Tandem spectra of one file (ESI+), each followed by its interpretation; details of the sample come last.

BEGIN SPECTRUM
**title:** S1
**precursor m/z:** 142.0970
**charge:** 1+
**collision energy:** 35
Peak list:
142.0969/100 "C6H12N3O+ precursor"
121.8751/15
85.0756/28 "C4H9N2+ (C2H3NO lost)"
84.0803/50 "C5H10N+ (CH2N2O lost)"
70.0647/85 "C4H8N+ (C2H4N2O lost)"
55.0540/15 "C4H7+ (C2H5N3O lost)"
50.9214/15
END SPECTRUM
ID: Composition C6H12N3O+; not identified further. Confidence 0.92. tR 209 s.
Structure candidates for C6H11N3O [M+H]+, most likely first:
  3-propan-2-yl-2,5-dihydro-1H-1,2,4-triazin-6-one, CC(C)C1=NCC(=O)NN1 14%
  1-oxa-2,8,10-triazaspiro[4.5]dec-2-ene, C1=NOC2(C1)CCNCN2 9%
  2-(4-azidobutyl)oxirane, [N-]=[N+]=NCCCCC1CO1 4%
  other 73%

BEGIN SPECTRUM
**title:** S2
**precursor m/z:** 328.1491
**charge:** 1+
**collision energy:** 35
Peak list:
239.1014/13 "C11H15N2O4+ (C3H7NO2 lost)"
211.1067/20 "C10H15N2O3+ (C4H7NO3 lost)"
203.1019/15 "C8H15N2O4+ (C6H7NO2 lost)"
175.9731/9
126.0543/31 "C6H8NO2+"
117.0726/11
98.9837/18
98.0595/100 "C5H8NO+"
93.0361/29
75.0257/18
70.0648/40 "C4H8N+"
59.0600/10 "C2H7N2+"
END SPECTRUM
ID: Ion C14H22N3O6+, likely [M+H]+ of C14H21N3O6; structure open. Confidence 0.98. tR 207 s.
Structure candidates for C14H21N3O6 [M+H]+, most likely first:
  CC(NC(=O)C1CC(O)CN1C(=O)C1CCCN1C=O)C(=O)O (in silico) 22%
  other 78%

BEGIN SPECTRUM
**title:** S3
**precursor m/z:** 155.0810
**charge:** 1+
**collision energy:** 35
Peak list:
155.0809/95 "C7H11N2O2+ precursor"
148.1666/22
147.1770/22
110.0597/27 "C6H8NO+ (CH3NO lost)"
101.0341/34 "C3H5N2O2+ (C4H6 lost)"
84.0803/100 "C5H10N+ (C2HNO2 lost)"
72.0804/60 "C4H10N+ (C3HNO2 lost)"
70.0648/33 "C4H8N+ (C3H3NO2 lost)"
59.9337/24
56.0127/43 "C2H2NO+ (C5H9NO lost)"
54.9649/27
END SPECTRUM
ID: Composition C7H11N2O2+; not identified further. Confidence 0.94. tR 211 s.

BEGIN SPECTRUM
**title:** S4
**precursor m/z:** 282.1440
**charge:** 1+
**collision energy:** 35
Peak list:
183.0757/26 "C8H11N2O3+ (C5H9NO lost)"
155.0808/5 "C7H11N2O2+ (C6H9NO2 lost)"
147.0842/4
116.9543/5
88.1117/4
88.0751/4 "C4H10NO+ (C9H10N2O3 lost)"
87.0436/5 "C4H7O2+ (C9H13N3O2 lost)"
70.0647/100 "C4H8N+"
56.0543/5
END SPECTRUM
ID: Best ion formula, uncertain: C13H20N3O4+. Confidence 0.78. tR 209 s.

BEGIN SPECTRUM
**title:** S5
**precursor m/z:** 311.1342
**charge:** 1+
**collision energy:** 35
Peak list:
266.1125/50 "C12H16N3O4+ (CH3NO lost)"
239.1197/11
197.0550/90 "C8H9N2O4+ (C5H10N2O lost)"
187.0703/42 "C7H11N2O4+ (C6H8N2O lost)"
169.0600/51 "C7H9N2O3+ (C6H10N2O2 lost)"
156.8951/12
154.9161/13
141.0652/100 "C6H9N2O2+ (C7H10N2O3 lost)"
86.0961/16 "C5H12N+"
70.0648/58 "C4H8N+"
END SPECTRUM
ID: Composition C13H19N4O5+; not identified further. Class: Carboxylic acids and derivatives. Confidence 0.99. tR 211 s.

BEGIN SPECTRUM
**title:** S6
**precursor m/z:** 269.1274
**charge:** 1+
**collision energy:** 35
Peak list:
269.1271/100 "C16H17N2O2+ precursor"
251.1165/49 "C16H15N2O+ (H2O lost)"
227.1689/3
223.1218/77 "C15H15N2+ (CH2O2 lost)"
209.1062/13 "C14H13N2+ (C2H4O2 lost)"
195.0908/6 "C13H11N2+ (C3H6O2 lost)"
182.0829/23 "C12H10N2+•"
181.0748/11 "C12H9N2+ (C4H8O2 lost)"
151.0444/3
127.0945/3
124.8818/3
115.0863/5 "C5H11N2O+ (C11H6O lost)"
96.9543/3
72.0804/4 "C4H10N+ (C12H7NO2 lost)"
70.0646/7 "C4H8N+ (C12H9NO2 lost)"
END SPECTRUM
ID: Ion C16H17N2O2+, likely [M+H]+ of C16H16N2O2; structure open. Confidence 0.99. tR 212 s.
Structure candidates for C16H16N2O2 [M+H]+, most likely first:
  O=C(O)CCCCc1nccc2c1[nH]c1ccccc12 (in silico) 12%
  CC(CC(=O)O)Cc1nccc2c1[nH]c1ccccc12 (in silico) 6%
  other 82%

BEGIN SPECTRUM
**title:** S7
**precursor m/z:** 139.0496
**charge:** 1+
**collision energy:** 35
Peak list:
139.0496/73 "C6H7N2O2+ precursor"
123.0908/3
121.0391/100 "C6H5N2O+ (H2O lost)"
97.0392/4 "C4H5N2O+ (C2H2O lost)"
95.0599/24 "C5H7N2+ (CO2 lost)"
93.0443/92 "C5H5N2+ (CH2O2 lost)"
68.0491/15 "C4H6N+ (C2HNO2 lost)"
66.0335/17 "C4H4N+ (C2H3NO2 lost)"
END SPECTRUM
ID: Putatively Urocanic acid (C6H6N2O2, [M+H]+): O=C(O)C=Cc1cnc[nH]1. (Organoheterocyclic compounds > Azoles). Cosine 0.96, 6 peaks. tR 210 s.

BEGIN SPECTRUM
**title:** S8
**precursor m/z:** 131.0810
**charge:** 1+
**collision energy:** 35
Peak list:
114.0543/7 "C5H8NO2+ (NH3 lost)"
89.1150/3
86.0596/100 "C4H8NO+ (CH3NO lost)"
69.0332/4 "C4H5O+ (CH6N2O lost)"
68.0491/6 "C4H6N+ (CH5NO2 lost)"
END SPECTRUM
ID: Ion C5H11N2O2+, likely [M+H]+ of C5H10N2O2; structure open. Class: Carboxylic acids and derivatives. Confidence 0.97. tR 207 s.
Structure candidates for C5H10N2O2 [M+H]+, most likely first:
  4-hydroxypyrrolidine-2-carboxamide, NC(=O)C1CC(O)CN1 28%
  N-(3-hydroxypyrrolidin-2-yl)formamide, O=CNC1NCCC1O 3%
  other 69%

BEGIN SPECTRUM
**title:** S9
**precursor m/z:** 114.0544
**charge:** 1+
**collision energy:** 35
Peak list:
114.0545/8 "C5H8NO2+ precursor"
86.0596/100 "C4H8NO+ (CO lost)"
72.0440/7 "C3H6NO+ (C2H2O lost)"
69.0331/11 "C4H5O+ (CH3NO lost)"
58.0284/7 "C2H4NO+ (C3H4O lost)"
55.0175/8 "C3H3O+ (C2H5NO lost)"
END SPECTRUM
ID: Composition C5H8NO2+; not identified further. Confidence 1.00. tR 208 s.
Structure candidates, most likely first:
  5-aminolevulinic acid, NCC(=O)CCC(=O)O as [M+H-H2O]+ 15%
  N=C1CCCC(=O)O1 as [M+H]+ (in silico) 8%
  Glutarimide, O=C1CCCC(=O)N1 as [M+H]+ 7%
  other 70%

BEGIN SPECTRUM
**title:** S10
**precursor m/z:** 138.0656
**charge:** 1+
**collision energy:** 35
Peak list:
138.0655/8 "C6H8N3O+ precursor"
110.0708/27 "C5H8N3+ (CO lost)"
68.0491/100 "C4H6N+ (C2H2N2O lost)"
56.0128/7 "C2H2NO+ (C4H6N2 lost)"
END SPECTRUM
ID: Composition C6H8N3O+; not identified further. Confidence 1.00. tR 210 s.

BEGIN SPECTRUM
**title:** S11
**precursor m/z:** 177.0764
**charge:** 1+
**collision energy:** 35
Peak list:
177.0764/100 "C8H9N4O+ precursor"
134.0708/13 "C7H8N3+ (HNCO lost)"
108.0551/54 "C5H6N3+ (C3H3NO lost)"
92.9370/4
81.0443/58 "C4H5N2+ (C4H4N2O lost)"
64.9982/5
END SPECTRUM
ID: Composition C8H9N4O+; not identified further. Confidence 0.99. tR 208 s.

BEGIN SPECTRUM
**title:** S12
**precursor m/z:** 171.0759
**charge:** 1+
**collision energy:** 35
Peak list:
141.0239/5
125.0709/5 "C6H9N2O+ (CH2O2 lost)"
109.1403/6
92.8783/5
89.0707/42 "C3H9N2O+ (C4H2O2 lost)"
83.0853/22 "C6H11+ (CN2O3 lost)"
72.0441/100 "C3H6NO+ (C4H5NO2 lost)"
70.0649/78 "C4H8N+ (C3H3NO3 lost)"
68.0966/7
60.0321/6
57.0399/6
55.0541/36 "C4H7+ (C3H4N2O3 lost)"
54.0574/6
END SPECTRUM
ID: Composition C7H11N2O3+; not identified further. Confidence 0.99. tR 209 s.

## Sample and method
Organism or sample type: Homo sapiens
Mass spectrometer: Obitrap ID-X Tribrid
Method: HILIC, positive ESI, metabolomics
Material: tibial bone
Time: 834 days post-mortem
Clinical group: deceased body donor
Decomposition stage: Skeletonised
Study: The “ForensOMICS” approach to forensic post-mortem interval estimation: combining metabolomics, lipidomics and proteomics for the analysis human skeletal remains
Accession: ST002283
